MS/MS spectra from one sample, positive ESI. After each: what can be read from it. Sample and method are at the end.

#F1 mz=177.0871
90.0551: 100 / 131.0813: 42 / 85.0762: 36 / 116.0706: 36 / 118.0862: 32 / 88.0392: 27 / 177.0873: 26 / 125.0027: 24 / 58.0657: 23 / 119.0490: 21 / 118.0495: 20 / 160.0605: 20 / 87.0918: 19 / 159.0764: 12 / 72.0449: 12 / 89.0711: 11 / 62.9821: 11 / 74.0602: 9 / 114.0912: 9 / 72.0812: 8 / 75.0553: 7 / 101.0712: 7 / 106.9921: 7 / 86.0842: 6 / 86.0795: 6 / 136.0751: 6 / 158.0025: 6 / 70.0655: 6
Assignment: Ion formula C6H13N2O4+; adduct and structure open. Observed at 0.1 min.
Peak formulas, by exact mass: 177.0873 = C6H13N2O4+ (precursor) | 160.0605 = C6H10NO4+ (loss of NH3) | 159.0764 = C6H11N2O3+ (loss of H2O) | 131.0813 = C5H11N2O2+ (loss of CH2O2) | 118.0862 = C5H12NO2+ (loss of CHNO2) | 118.0495 = C4H8NO3+ (loss of C2H5NO) | 116.0706 = C5H10NO2+ (loss of CH3NO2) | 101.0712 = C4H9N2O+ (loss of C2H4O3) | 90.0551 = C3H8NO2+ (loss of C3H5NO2) | 89.0711 = C3H9N2O+ (loss of C3H4O3) | 88.0392 = C3H6NO2+ (loss of C3H7NO2) | 87.0918 = C4H11N2+ (loss of C2H2O4) | 85.0762 = C4H9N2+ (loss of C2H4O4) | 75.0553 = C2H7N2O+ (loss of C4H6O3) | 74.0602 = C3H8NO+ (loss of C3H5NO3) | 72.0812 = C4H10N+ (loss of C2H3NO4) | 72.0449 = C3H6NO+ (loss of C3H7NO3) | 70.0655 = C4H8N+ (loss of C2H5NO4) | 58.0657 = C3H8N+ (loss of C3H5NO4)

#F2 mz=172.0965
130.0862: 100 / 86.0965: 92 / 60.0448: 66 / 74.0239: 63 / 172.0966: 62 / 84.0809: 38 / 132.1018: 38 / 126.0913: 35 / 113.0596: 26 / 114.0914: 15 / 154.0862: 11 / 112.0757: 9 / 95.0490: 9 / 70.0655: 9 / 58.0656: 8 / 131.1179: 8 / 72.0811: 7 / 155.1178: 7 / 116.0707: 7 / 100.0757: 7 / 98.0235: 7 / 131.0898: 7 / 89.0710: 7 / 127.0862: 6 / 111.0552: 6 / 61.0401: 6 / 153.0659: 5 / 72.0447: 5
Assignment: Ion formula C8H14NO3+; adduct and structure open. Observed at 0.4 min.
Peak formulas, by exact mass: 172.0966 = C8H14NO3+ (precursor) | 154.0862 = C8H12NO2+ (loss of H2O) | 130.0862 = C6H12NO2+ (loss of C2H2O) | 126.0913 = C7H12NO+ (loss of CH2O2) | 116.0707 = C5H10NO2+ (loss of C3H4O) | 114.0914 = C6H12NO+ (loss of C2H2O2) | 113.0596 = C6H9O2+ (loss of C2H5NO) | 112.0757 = C6H10NO+ (loss of C2H4O2) | 100.0757 = C5H10NO+ (loss of C3H4O2) | 98.0235 = C4H4NO2+ (loss of C4H10O) | 95.0490 = C6H7O+ (loss of C2H7NO2) | 86.0965 = C5H12N+ (loss of C3H2O3) | 84.0809 = C5H10N+ (loss of C3H4O3) | 74.0239 = C2H4NO2+ (loss of C6H10O) | 72.0811 = C4H10N+ (loss of C4H4O3) | 72.0447 = C3H6NO+ (loss of C5H8O2) | 70.0655 = C4H8N+ (loss of C4H6O3) | 60.0448 = C2H6NO+ (loss of C6H8O2) | 58.0656 = C3H8N+ (loss of C5H6O3)

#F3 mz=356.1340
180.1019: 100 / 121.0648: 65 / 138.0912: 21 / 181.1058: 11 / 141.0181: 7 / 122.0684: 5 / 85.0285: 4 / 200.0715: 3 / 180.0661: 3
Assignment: Ion C16H22NO8+, likely [M+H]+ of C16H21NO8; structure open. Observed at 0.6 min.
Structure candidates for C16H21NO8 [M+H]+, most likely first: CC(=O)NCCc1ccc(OC2OC(C(=O)O)C(O)C(O)C2O)cc1 (in silico), p=0.21 | something else, p=0.79
Peak formulas, by exact mass: 180.1019 = C10H14NO2+ (loss of C6H8O6) | 141.0181 = C6H5O4+ | 138.0912 = C8H12NO+ | 121.0648 = C8H9O+ | 85.0285 = C4H5O2+

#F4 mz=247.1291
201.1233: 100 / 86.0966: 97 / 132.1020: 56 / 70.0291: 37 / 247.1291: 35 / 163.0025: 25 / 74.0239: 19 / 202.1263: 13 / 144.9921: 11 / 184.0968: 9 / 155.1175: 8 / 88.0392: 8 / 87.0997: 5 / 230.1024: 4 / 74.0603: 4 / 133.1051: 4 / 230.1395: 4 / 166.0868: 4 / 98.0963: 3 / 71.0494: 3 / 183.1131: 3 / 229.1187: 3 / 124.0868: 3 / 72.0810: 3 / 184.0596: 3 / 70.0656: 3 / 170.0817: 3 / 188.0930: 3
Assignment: Ion C10H19N2O5+, likely [M+H]+ of C10H18N2O5; structure open. Observed at 0.6 min.
Structure candidates for C10H18N2O5 [M+H]+, most likely first: beta-Aspartylleucine, CC(C)CC(NC(=O)CC(N)C(=O)O)C(=O)O, p=0.43 | Asp-Ile, CCC(C)C(NC(=O)C(N)CC(=O)O)C(=O)O, p=0.03 | something else, p=0.54
Peak formulas, by exact mass: 247.1291 = C10H19N2O5+ (precursor) | 230.1024 = C10H16NO5+ (loss of NH3) | 201.1233 = C9H17N2O3+ (loss of CH2O2) | 184.0968 = C9H14NO3+ (loss of CH5NO2) | 155.1175 = C8H15N2O+ (loss of C2H4O4) | 132.1020 = C6H14NO2+ (loss of C4H5NO3) | 88.0392 = C3H6NO2+ (loss of C7H13NO3) | 86.0966 = C5H12N+ (loss of C5H7NO5) | 74.0603 = C3H8NO+ (loss of C7H11NO4) | 74.0239 = C2H4NO2+ (loss of C8H15NO3) | 70.0291 = C3H4NO+ (loss of C7H15NO4)

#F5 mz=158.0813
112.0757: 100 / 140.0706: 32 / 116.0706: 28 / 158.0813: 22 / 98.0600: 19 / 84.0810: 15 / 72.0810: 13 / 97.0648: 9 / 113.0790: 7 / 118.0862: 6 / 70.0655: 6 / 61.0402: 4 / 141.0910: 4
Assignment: Ion formula C7H12NO3+; adduct and structure open. Observed at 0.7 min.
Peak formulas, by exact mass: 158.0813 = C7H12NO3+ (precursor) | 140.0706 = C7H10NO2+ (loss of H2O) | 116.0706 = C5H10NO2+ (loss of C2H2O) | 112.0757 = C6H10NO+ (loss of CH2O2) | 98.0600 = C5H8NO+ (loss of C2H4O2) | 97.0648 = C6H9O+ (loss of CH3NO2) | 84.0810 = C5H10N+ (loss of C2H2O3) | 72.0810 = C4H10N+ (loss of C3H2O3) | 70.0655 = C4H8N+ (loss of C3H4O3)

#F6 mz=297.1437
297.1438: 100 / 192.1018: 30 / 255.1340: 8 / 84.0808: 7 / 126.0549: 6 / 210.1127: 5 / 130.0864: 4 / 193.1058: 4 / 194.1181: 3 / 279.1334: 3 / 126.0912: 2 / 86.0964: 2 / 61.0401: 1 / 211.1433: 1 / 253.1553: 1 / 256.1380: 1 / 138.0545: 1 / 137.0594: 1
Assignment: Ion C14H21N2O5+, likely [M+H]+ of C14H20N2O5; structure open. Observed at 0.7 min.
Structure candidates for C14H20N2O5 [M+H]+, most likely first: CC(=O)NC(CCCCn1cc(O)c(=O)cc1C)C(=O)O (in silico), p=0.07 | CC(=O)NC(CCCCn1ccc(=O)c(O)c1C)C(=O)O (in silico), p=0.05 | CC(=O)NC(CCCCNCC(=O)c1ccco1)C(=O)O (in silico), p=0.04 | something else, p=0.84
Peak formulas, by exact mass: 297.1438 = C14H21N2O5+ (precursor) | 279.1334 = C14H19N2O4+ (loss of H2O) | 255.1340 = C12H19N2O4+ (loss of C2H2O) | 210.1127 = C11H16NO3+ (loss of C3H5NO2) | 194.1181 = C11H16NO2+ (loss of C3H5NO3) | 192.1018 = C11H14NO2+ (loss of C3H7NO3) | 130.0864 = C6H12NO2+ (loss of C8H9NO3) | 126.0912 = C7H12NO+ (loss of C7H9NO4) | 126.0549 = C6H8NO2+ (loss of C8H13NO3) | 86.0964 = C5H12N+ | 84.0808 = C5H10N+

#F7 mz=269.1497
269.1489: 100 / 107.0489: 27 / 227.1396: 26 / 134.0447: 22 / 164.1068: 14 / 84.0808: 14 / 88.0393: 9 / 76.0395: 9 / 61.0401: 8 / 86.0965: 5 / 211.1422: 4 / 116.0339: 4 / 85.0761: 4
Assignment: Best ion formula, uncertain: C13H21N2O4+. Observed at 0.8 min.
Peak formulas, by exact mass: 269.1489 = C13H21N2O4+ (precursor) | 227.1396 = C11H19N2O3+ (loss of C2H2O) | 164.1068 = C10H14NO+ (loss of C3H7NO3) | 134.0447 = C4H8NO4+ (loss of C9H13N) | 116.0339 = C4H6NO3+ (loss of C9H15NO) | 107.0489 = C7H7O+ (loss of C6H14N2O3) | 88.0393 = C3H6NO2+ (loss of C10H15NO2) | 86.0965 = C5H12N+ (loss of C8H9NO4) | 85.0761 = C4H9N2+ (loss of C9H12O4) | 84.0808 = C5H10N+ (loss of C8H11NO4) | 76.0395 = C2H6NO2+ (loss of C11H15NO2)

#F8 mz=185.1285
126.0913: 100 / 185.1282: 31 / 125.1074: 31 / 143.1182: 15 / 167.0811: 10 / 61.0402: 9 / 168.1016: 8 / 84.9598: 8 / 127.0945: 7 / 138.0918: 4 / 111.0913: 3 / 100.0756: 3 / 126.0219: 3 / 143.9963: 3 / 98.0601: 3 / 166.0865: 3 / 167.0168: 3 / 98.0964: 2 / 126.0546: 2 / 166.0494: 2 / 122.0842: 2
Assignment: Ion formula C9H17N2O2+; adduct and structure open. Observed at 0.8 min.
Peak formulas, by exact mass: 185.1282 = C9H17N2O2+ (precursor) | 168.1016 = C9H14NO2+ (loss of NH3) | 143.1182 = C7H15N2O+ (loss of C2H2O) | 126.0913 = C7H12NO+ (loss of C2H5NO) | 125.1074 = C7H13N2+ (loss of C2H4O2)

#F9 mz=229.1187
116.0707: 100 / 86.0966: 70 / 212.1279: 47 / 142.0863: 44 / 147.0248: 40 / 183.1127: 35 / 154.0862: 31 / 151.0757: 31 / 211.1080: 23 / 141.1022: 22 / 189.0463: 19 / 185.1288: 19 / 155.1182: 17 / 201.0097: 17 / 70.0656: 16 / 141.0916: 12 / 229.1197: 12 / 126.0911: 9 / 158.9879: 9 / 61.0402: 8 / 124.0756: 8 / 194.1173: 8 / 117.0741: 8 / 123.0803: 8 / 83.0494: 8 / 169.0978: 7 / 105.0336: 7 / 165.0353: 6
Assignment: Ion C10H17N2O4+, likely [M+H]+ of C10H16N2O4; structure open. Likely class: Carboxylic acids and derivatives. Observed at 0.8 min.
Peak formulas, by exact mass: 229.1197 = C10H17N2O4+ (precursor) | 211.1080 = C10H15N2O3+ (loss of H2O) | 185.1288 = C9H17N2O2+ (loss of CO2) | 183.1127 = C9H15N2O2+ (loss of CH2O2) | 169.0978 = C8H13N2O2+ (loss of C2H4O2) | 155.1182 = C8H15N2O+ (loss of C2H2O3) | 154.0862 = C8H12NO2+ (loss of C2H5NO2) | 151.0757 = C9H11O2+ (loss of CH6N2O2) | 142.0863 = C7H12NO2+ (loss of C3H5NO2) | 141.1022 = C7H13N2O+ (loss of C3H4O3) | 141.0916 = C8H13O2+ (loss of C2H4N2O2) | 126.0911 = C7H12NO+ (loss of C3H5NO3) | 124.0756 = C7H10NO+ (loss of C3H7NO3) | 123.0803 = C8H11O+ (loss of C2H6N2O3) | 116.0707 = C5H10NO2+ (loss of C5H7NO2) | 105.0336 = C7H5O+ (loss of C3H12N2O3) | 86.0966 = C5H12N+ (loss of C5H5NO4) | 83.0494 = C5H7O+ (loss of C5H10N2O3) | 70.0656 = C4H8N+ (loss of C6H9NO4)

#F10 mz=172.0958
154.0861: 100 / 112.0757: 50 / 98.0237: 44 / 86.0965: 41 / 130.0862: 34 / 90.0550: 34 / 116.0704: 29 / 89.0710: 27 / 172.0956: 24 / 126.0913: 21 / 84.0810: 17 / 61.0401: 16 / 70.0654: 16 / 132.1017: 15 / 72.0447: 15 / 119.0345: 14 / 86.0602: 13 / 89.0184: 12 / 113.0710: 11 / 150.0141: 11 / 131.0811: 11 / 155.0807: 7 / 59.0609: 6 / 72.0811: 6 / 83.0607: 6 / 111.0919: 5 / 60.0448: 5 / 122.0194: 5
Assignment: Ion C8H14NO3+, likely [M+H]+ of C8H13NO3; structure open. Observed at 0.9 min.
Peak formulas, by exact mass: 172.0956 = C8H14NO3+ (precursor) | 154.0861 = C8H12NO2+ (loss of H2O) | 130.0862 = C6H12NO2+ (loss of C2H2O) | 126.0913 = C7H12NO+ (loss of CH2O2) | 116.0704 = C5H10NO2+ (loss of C3H4O) | 112.0757 = C6H10NO+ (loss of C2H4O2) | 98.0237 = C4H4NO2+ (loss of C4H10O) | 90.0550 = C3H8NO2+ (loss of C5H6O) | 86.0965 = C5H12N+ (loss of C3H2O3) | 86.0602 = C4H8NO+ (loss of C4H6O2) | 84.0810 = C5H10N+ (loss of C3H4O3) | 72.0811 = C4H10N+ (loss of C4H4O3) | 72.0447 = C3H6NO+ (loss of C5H8O2) | 70.0654 = C4H8N+ (loss of C4H6O3) | 60.0448 = C2H6NO+ (loss of C6H8O2)

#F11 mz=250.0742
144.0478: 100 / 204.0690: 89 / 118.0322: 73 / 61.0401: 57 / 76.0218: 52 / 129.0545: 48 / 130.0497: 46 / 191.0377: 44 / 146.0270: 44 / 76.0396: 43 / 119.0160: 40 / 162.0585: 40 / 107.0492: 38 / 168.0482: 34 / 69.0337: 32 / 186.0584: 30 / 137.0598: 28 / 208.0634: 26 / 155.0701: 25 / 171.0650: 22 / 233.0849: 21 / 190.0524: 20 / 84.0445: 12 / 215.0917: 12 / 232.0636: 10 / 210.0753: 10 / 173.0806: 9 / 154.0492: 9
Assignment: Ion C9H16NO5S+, likely [M+H]+ of C9H15NO5S; structure open. Likely class: Carboxylic acids and derivatives. Observed at 1.0 min.
Structure candidates for C9H15NO5S [M+H]+, most likely first: CC(=O)NC(CSCC(C)C(=O)O)C(=O)O, p=0.35 | 3-[(2R)-2-acetamido-2-carboxyethyl]sulfanylbutanoic acid, CC(=O)NC(CSC(C)CC(=O)O)C(=O)O, p=0.26 | something else, p=0.39
Peak formulas, by exact mass: 232.0636 = C9H14NO4S+ (loss of H2O) | 208.0634 = C7H14NO4S+ (loss of C2H2O) | 204.0690 = C8H14NO3S+ (loss of CH2O2) | 191.0377 = C7H11O4S+ (loss of C2H5NO) | 190.0524 = C7H12NO3S+ (loss of C2H4O2) | 186.0584 = C8H12NO2S+ (loss of CH2O2 + H2O) | 173.0806 = C8H13O4+ (loss of CH3NOS) | 171.0650 = C8H11O4+ (loss of CH5NOS) | 168.0482 = C8H10NOS+ (loss of CH6O4) | 162.0585 = C6H12NO2S+ (loss of C3H4O3) | 155.0701 = C8H11O3+ (loss of CH5NO2S) | 154.0492 = C7H8NO3+ (loss of C2H8O2S) | 146.0270 = C5H8NO2S+ (loss of C4H8O3) | 144.0478 = C6H10NOS+ (loss of C3H6O4) | 137.0598 = C8H9O2+ (loss of CH7NO3S) | 130.0497 = C5H8NO3+ (loss of C4H8O2S) | 129.0545 = C6H9O3+ (loss of C3H7NO2S) | 119.0160 = C4H7O2S+ (loss of C5H9NO3) | 118.0322 = C4H8NOS+ (loss of C5H8O4) | 107.0492 = C7H7O+ (loss of C2H9NO4S) | 84.0445 = C4H6NO+ (loss of C5H10O4S) | 76.0396 = C2H6NO2+ (loss of C7H10O3S) | 76.0218 = C2H6NS+ (loss of C7H10O5) | 69.0337 = C4H5O+ (loss of C5H11NO4S)

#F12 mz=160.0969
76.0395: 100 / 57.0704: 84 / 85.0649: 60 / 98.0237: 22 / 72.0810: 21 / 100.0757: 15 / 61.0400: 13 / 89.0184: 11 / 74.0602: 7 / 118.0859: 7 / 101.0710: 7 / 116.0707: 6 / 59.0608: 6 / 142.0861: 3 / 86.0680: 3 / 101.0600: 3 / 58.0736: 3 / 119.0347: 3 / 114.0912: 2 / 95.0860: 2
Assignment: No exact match. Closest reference: a known compound, CCCCC(=O)NCCC(=O)O ([M+H]+ 174.1125), shifted by -14.0157 (-CH2). (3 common, 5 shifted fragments) Formula C7H13NO3, [M+H]+. The link is tentative. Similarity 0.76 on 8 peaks. Observed at 1.0 min.
Peak formulas, by exact mass: 142.0861 = C7H12NO2+ (loss of H2O) | 118.0859 = C5H12NO2+ (loss of C2H2O) | 114.0912 = C6H12NO+ (loss of CH2O2) | 100.0757 = C5H10NO+ (loss of C2H4O2) | 85.0649 = C5H9O+ (loss of C2H5NO2) | 76.0395 = C2H6NO2+ (loss of C5H8O) | 57.0704 = C4H9+ (loss of C3H5NO3)

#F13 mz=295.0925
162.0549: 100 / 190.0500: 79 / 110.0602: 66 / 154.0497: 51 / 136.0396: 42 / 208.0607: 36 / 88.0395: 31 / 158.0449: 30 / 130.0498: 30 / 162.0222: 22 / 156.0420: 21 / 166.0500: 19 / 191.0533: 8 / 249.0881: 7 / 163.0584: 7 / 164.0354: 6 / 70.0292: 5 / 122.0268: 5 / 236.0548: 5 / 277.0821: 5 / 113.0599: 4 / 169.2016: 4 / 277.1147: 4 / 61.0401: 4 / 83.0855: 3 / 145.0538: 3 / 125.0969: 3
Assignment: Ion C13H15N2O6+, likely [M+H]+ of C13H14N2O6; structure open. Observed at 1.1 min.
Peak formulas, by exact mass: 277.0821 = C13H13N2O5+ (loss of H2O) | 236.0548 = C11H10NO5+ (loss of C2H5NO) | 208.0607 = C10H10NO4+ (loss of C3H5NO2) | 190.0500 = C10H8NO3+ (loss of C3H7NO3) | 166.0500 = C8H8NO3+ (loss of C5H7NO3) | 162.0549 = C9H8NO2+ (loss of C4H7NO4) | 158.0449 = C6H8NO4+ (loss of C7H7NO2) | 156.0420 = C7H8O4+• | 154.0497 = C7H8NO3+ (loss of C6H7NO3) | 136.0396 = C7H6NO2+ (loss of C6H9NO4) | 130.0498 = C5H8NO3+ (loss of C8H7NO3) | 113.0599 = C6H9O2+ (loss of C7H6N2O4) | 110.0602 = C6H8NO+ (loss of C7H7NO5) | 88.0395 = C3H6NO2+ | 70.0292 = C3H4NO+

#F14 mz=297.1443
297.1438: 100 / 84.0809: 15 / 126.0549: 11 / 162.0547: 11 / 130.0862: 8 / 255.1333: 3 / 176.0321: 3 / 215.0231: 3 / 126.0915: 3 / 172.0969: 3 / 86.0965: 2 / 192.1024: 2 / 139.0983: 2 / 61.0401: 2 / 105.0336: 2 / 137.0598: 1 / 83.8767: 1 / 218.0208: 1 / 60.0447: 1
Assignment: Ion C14H21N2O5+, likely [M+H]+ of C14H20N2O5; structure open. Likely class: Carboxylic acids and derivatives. Observed at 1.2 min.
Structure candidates, most likely first: CC(=O)NC(CCCCn1ccc(=O)c(O)c1C)C(=O)O as [M+H]+ (in silico), p=0.07 | CC(=O)NC(CCCC[n+]1cc(O)cc(CO)c1)C(=O)O as [M]+, p=0.06 | CC(=O)NC(CCCCn1cc(O)c(=O)cc1C)C(=O)O as [M+H]+ (in silico), p=0.05 | something else, p=0.82
Peak formulas, by exact mass: 297.1438 = C14H21N2O5+ (precursor) | 255.1333 = C12H19N2O4+ (loss of C2H2O) | 192.1024 = C11H14NO2+ (loss of C3H7NO3) | 172.0969 = C8H14NO3+ (loss of C6H7NO2) | 162.0547 = C9H8NO2+ (loss of C5H13NO3) | 137.0598 = C8H9O2+ (loss of C6H12N2O3) | 130.0862 = C6H12NO2+ (loss of C8H9NO3) | 126.0915 = C7H12NO+ (loss of C7H9NO4) | 126.0549 = C6H8NO2+ (loss of C8H13NO3) | 105.0336 = C7H5O+ (loss of C7H16N2O4) | 86.0965 = C5H12N+ | 84.0809 = C5H10N+ | 60.0447 = C2H6NO+

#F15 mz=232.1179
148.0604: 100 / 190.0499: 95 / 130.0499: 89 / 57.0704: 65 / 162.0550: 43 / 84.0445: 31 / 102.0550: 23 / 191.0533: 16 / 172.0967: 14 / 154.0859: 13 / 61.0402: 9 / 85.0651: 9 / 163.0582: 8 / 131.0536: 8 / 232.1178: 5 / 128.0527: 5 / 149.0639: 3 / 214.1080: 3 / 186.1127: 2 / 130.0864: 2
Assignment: Ion C10H18NO5+, likely [M+H]+ of C10H17NO5; structure open. Likely class: Carboxylic acids and derivatives. Observed at 1.3 min.
Peak formulas, by exact mass: 232.1178 = C10H18NO5+ (precursor) | 172.0967 = C8H14NO3+ (loss of C2H4O2) | 162.0550 = C9H8NO2+ (loss of CH10O3) | 154.0859 = C8H12NO2+ (loss of C2H6O3) | 148.0604 = C5H10NO4+ (loss of C5H8O) | 130.0499 = C5H8NO3+ (loss of C5H10O2) | 102.0550 = C4H8NO2+ (loss of C6H10O3) | 85.0651 = C5H9O+ (loss of C5H9NO4) | 84.0445 = C4H6NO+ (loss of C6H12O4) | 57.0704 = C4H9+ (loss of C6H9NO5)

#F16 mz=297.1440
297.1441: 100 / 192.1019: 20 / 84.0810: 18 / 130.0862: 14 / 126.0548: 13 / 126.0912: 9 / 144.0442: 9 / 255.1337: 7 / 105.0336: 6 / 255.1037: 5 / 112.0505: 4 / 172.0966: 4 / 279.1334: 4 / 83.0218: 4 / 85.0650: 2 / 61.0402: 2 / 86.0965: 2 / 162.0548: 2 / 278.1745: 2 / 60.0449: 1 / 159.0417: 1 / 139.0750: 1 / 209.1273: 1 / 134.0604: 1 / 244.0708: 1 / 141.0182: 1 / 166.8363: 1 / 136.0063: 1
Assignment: Ion C14H21N2O5+, likely [M+H]+ of C14H20N2O5; structure open. Observed at 1.4 min.
Structure candidates for C14H20N2O5 [M+H]+, most likely first: CC(=O)NC(CCCCn1cc(O)c(=O)cc1C)C(=O)O (in silico), p=0.11 | CC(=O)NC(CCCCn1ccc(=O)c(O)c1C)C(=O)O (in silico), p=0.07 | something else, p=0.82
Peak formulas, by exact mass: 297.1441 = C14H21N2O5+ (precursor) | 279.1334 = C14H19N2O4+ (loss of H2O) | 255.1337 = C12H19N2O4+ (loss of C2H2O) | 192.1019 = C11H14NO2+ (loss of C3H7NO3) | 172.0966 = C8H14NO3+ (loss of C6H7NO2) | 162.0548 = C9H8NO2+ (loss of C5H13NO3) | 144.0442 = C9H6NO+ (loss of C5H15NO4) | 141.0182 = C6H5O4+ (loss of C8H16N2O) | 139.0750 = C8H11O2+ (loss of C6H10N2O3) | 134.0604 = C8H8NO+ (loss of C6H13NO4) | 130.0862 = C6H12NO2+ (loss of C8H9NO3) | 126.0912 = C7H12NO+ (loss of C7H9NO4) | 126.0548 = C6H8NO2+ (loss of C8H13NO3) | 105.0336 = C7H5O+ (loss of C7H16N2O4) | 86.0965 = C5H12N+ | 85.0650 = C5H9O+ | 84.0810 = C5H10N+ | 60.0449 = C2H6NO+

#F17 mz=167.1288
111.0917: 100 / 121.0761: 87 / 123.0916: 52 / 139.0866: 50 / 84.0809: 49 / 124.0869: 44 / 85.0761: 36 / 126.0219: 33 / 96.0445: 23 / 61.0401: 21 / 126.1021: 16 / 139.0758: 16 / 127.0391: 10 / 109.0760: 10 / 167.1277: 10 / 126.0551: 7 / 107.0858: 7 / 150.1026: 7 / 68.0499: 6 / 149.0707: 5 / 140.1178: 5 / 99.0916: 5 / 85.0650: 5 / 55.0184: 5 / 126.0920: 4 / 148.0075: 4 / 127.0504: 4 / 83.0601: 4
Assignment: Ion C8H15N4+, likely [M+H]+ of C8H14N4; structure open. Observed at 1.5 min.
Peak formulas, by exact mass: 167.1277 = C8H15N4+ (precursor) | 150.1026 = C8H12N3+ (loss of NH3) | 140.1178 = C7H14N3+ (loss of HCN) | 126.1021 = C6H12N3+ (loss of C2H3N) | 124.0869 = C6H10N3+ (loss of C2H5N) | 123.0916 = C7H11N2+ (loss of CH4N2) | 121.0761 = C7H9N2+ (loss of CH6N2) | 111.0917 = C6H11N2+ (loss of C2H4N2) | 109.0760 = C6H9N2+ (loss of C2H6N2) | 99.0916 = C5H11N2+ (loss of C3H4N2) | 85.0761 = C4H9N2+ (loss of C4H6N2) | 84.0809 = C5H10N+ (loss of C3H5N3) | 83.0601 = C4H7N2+ (loss of C4H8N2) | 68.0499 = C4H6N+ (loss of C4H9N3)

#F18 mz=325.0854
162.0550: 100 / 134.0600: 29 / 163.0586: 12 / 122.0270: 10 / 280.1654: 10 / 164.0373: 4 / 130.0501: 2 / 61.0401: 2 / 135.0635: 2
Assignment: Ion C14H17N2O5S+, likely [M+H]+ of C14H16N2O5S; structure open. Likely class: Carboxylic acids and derivatives. Observed at 1.6 min.
Peak formulas, by exact mass: 162.0550 = C9H8NO2+ (loss of C5H9NO3S) | 134.0600 = C8H8NO+ (loss of C6H9NO4S) | 122.0270 = C3H8NO2S+

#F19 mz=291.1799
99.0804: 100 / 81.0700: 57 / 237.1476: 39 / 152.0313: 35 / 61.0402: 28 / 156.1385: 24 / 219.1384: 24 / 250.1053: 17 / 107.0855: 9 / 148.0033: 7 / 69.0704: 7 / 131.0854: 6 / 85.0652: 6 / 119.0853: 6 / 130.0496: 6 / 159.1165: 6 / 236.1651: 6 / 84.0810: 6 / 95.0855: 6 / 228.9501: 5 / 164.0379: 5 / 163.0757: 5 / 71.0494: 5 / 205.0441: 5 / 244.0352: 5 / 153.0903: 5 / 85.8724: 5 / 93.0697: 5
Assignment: Ion formula C14H27O6+; adduct and structure open. Observed at 1.6 min.
Peak formulas, by exact mass: 237.1476 = C14H21O3+ (loss of 3 H2O) | 219.1384 = C14H19O2+ (loss of H8O4) | 159.1165 = C12H15+ (loss of C2H12O6) | 153.0903 = C9H13O2+ (loss of C5H14O4) | 131.0854 = C10H11+ (loss of C4H16O6) | 119.0853 = C9H11+ (loss of C5H16O6) | 107.0855 = C8H11+ (loss of C6H16O6) | 99.0804 = C6H11O+ (loss of C8H16O5) | 95.0855 = C7H11+ (loss of C7H16O6) | 93.0697 = C7H9+ (loss of C7H18O6) | 85.0652 = C5H9O+ | 81.0700 = C6H9+ | 71.0494 = C4H7O+ | 69.0704 = C5H9+

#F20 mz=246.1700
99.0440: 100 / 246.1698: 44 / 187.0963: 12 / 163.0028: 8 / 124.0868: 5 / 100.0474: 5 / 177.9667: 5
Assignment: Ion formula C12H24NO4+; adduct and structure open. Likely class: Fatty Acyls. Observed at 1.6 min.
Peak formulas, by exact mass: 246.1698 = C12H24NO4+ (precursor) | 187.0963 = C9H15O4+ (loss of C3H9N) | 99.0440 = C5H7O2+ (loss of C7H17NO2)

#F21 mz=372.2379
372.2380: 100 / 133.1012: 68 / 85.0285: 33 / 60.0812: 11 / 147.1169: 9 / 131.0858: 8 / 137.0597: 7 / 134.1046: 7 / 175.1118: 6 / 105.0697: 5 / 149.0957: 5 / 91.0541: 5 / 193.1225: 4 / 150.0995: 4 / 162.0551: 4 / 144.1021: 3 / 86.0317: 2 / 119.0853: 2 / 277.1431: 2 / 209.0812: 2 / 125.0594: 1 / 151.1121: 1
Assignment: Level 3: CAR 12:2;O2 | C19H33NO6 | [M+H]+. Observed at 1.7 min.
Peak formulas, by exact mass: 372.2380 = C19H34NO6+ (precursor) | 193.1225 = C12H17O2+ (loss of C7H17NO4) | 175.1118 = C12H15O+ (loss of C7H19NO5) | 162.0551 = C9H8NO2+ | 149.0957 = C10H13O+ | 147.1169 = C11H15+ | 144.1021 = C7H14NO2+ | 137.0597 = C8H9O2+ | 133.1012 = C10H13+ | 131.0858 = C10H11+ | 105.0697 = C8H9+ | 91.0541 = C7H7+ | 85.0285 = C4H5O2+ | 60.0812 = C3H10N+

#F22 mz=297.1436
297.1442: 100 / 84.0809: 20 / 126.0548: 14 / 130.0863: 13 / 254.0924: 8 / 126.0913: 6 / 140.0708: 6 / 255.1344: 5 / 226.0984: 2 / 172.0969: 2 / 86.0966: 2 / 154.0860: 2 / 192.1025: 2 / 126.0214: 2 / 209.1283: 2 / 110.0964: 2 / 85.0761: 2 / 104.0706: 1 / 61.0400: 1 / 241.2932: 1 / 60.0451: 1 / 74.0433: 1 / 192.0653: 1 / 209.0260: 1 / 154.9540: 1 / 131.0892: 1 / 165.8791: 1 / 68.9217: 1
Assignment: Ion C14H21N2O5+, likely [M+H]+ of C14H20N2O5; structure open. Likely class: Carboxylic acids and derivatives. Observed at 1.8 min.
Structure candidates, most likely first: CC(=O)NC(CCCCn1ccc(=O)c(O)c1C)C(=O)O as [M+H]+ (in silico), p=0.07 | CC(=O)NC(CCCC[n+]1cc(O)cc(CO)c1)C(=O)O as [M]+, p=0.06 | CC(=O)NC(CCCCn1cc(O)c(=O)cc1C)C(=O)O as [M+H]+ (in silico), p=0.05 | something else, p=0.82
Peak formulas, by exact mass: 297.1442 = C14H21N2O5+ (precursor) | 255.1344 = C12H19N2O4+ (loss of C2H2O) | 209.1283 = C11H17N2O2+ (loss of C3H4O3) | 192.1025 = C11H14NO2+ (loss of C3H7NO3) | 192.0653 = C10H10NO3+ (loss of C4H11NO2) | 172.0969 = C8H14NO3+ (loss of C6H7NO2) | 154.0860 = C8H12NO2+ (loss of C6H9NO3) | 140.0708 = C7H10NO2+ (loss of C7H11NO3) | 130.0863 = C6H12NO2+ (loss of C8H9NO3) | 126.0913 = C7H12NO+ (loss of C7H9NO4) | 126.0548 = C6H8NO2+ (loss of C8H13NO3) | 110.0964 = C7H12N+ (loss of C7H9NO5) | 104.0706 = C4H10NO2+ (loss of C10H11NO3) | 86.0966 = C5H12N+ | 85.0761 = C4H9N2+ | 84.0809 = C5H10N+ | 60.0451 = C2H6NO+

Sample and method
Organism: Rattus norvegicus
MS platform: Q Exactive
Preparation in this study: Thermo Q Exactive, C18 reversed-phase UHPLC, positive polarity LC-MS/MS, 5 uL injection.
Study design: Rat plasma and urine were profiled by untargeted LC-MS/MS to study gut microbiome metabolites that are cleared by renal organic anion transporters. The runs include plasma and urine samples from rats, blanks, standard mixes, resuspension solvent and wash runs.
Sample: method: C18 RP-UHPLC, Q Exactive, positive mode; material: urine
Keywords: Urine, Plasma, metabolomics
